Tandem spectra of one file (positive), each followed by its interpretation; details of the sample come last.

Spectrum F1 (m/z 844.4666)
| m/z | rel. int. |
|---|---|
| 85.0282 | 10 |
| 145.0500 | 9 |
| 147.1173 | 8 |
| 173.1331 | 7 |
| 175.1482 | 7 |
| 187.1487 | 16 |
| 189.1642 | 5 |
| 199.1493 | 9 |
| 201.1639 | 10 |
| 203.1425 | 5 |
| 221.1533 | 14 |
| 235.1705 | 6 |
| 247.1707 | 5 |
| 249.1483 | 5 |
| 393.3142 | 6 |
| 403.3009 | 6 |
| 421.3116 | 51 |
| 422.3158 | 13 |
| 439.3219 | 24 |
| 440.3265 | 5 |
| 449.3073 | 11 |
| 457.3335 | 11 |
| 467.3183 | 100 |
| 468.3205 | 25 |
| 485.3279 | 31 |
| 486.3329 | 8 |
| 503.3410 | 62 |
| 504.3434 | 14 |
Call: Ion C42H70NO16+, likely [M+NH4]+ of C42H66O16; structure open. Class: Prenol lipids. Observed at 174 s.
Structure candidates for C42H66O16 [M+NH4]+, most likely first: CC1CCC2(C(=O)OC3OC(COC4OC(CO)C(O)C(O)C4O)C(O)C(O)C3O)CCC3(C)C(=CCC4C5(C)CCC(O)C(C)(C(=O)O)C5CCC43C)C2C1(C)O, p=0.23; CC1(C)CCC2(C(=O)OC3OC(CO)C(O)C(O)C3O)CCC3(C)C(=CCC4C5(C)CC(O)C(OC6OC(CO)C(O)C(O)C6O)C(C)(C=O)C5CCC43C)C2C1O (in silico), p=0.04; not listed, p=0.73

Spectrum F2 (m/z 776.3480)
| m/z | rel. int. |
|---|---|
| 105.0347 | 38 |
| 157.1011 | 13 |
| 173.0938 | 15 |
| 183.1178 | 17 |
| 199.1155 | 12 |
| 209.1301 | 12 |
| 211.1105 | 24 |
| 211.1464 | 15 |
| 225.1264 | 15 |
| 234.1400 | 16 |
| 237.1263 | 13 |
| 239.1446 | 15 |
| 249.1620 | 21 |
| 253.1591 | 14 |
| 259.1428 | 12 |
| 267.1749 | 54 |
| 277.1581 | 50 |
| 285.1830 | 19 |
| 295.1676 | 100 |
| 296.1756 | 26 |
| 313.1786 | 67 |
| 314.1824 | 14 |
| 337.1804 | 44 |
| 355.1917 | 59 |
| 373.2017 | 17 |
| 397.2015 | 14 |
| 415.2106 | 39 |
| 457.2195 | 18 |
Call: Ion C39H54NO15+, likely [M+NH4]+ of C39H50O15; structure open. Observed at 236 s.

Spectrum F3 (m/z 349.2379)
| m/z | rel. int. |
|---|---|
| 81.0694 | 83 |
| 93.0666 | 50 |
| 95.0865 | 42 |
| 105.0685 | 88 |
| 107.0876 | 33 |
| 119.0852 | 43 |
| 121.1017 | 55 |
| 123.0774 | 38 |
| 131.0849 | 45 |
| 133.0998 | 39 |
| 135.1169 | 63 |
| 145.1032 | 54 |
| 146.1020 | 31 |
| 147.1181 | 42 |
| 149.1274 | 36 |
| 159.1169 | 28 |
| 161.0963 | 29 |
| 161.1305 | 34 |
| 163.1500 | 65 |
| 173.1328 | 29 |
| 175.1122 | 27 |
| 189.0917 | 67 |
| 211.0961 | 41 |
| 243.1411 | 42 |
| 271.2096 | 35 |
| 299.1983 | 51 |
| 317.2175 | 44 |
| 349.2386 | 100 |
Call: Composition C21H33O4+; not identified further. Observed at 219 s.

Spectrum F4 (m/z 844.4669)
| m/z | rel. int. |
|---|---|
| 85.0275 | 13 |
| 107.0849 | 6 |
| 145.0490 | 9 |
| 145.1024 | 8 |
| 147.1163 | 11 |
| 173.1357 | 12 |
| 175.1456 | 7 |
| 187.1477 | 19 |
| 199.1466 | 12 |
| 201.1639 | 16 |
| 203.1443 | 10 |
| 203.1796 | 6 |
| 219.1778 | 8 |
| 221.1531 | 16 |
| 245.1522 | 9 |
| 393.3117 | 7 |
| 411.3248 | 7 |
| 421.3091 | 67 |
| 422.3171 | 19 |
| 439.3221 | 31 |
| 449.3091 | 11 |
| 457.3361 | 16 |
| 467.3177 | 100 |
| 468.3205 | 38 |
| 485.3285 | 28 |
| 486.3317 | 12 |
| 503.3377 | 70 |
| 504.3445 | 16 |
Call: Composition C42H70NO16+; not identified further. Class: Prenol lipids. Observed at 175 s.

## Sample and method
Mass spectrometer: Maxis II HD Bruker q-TOF
Run type: standard
Title: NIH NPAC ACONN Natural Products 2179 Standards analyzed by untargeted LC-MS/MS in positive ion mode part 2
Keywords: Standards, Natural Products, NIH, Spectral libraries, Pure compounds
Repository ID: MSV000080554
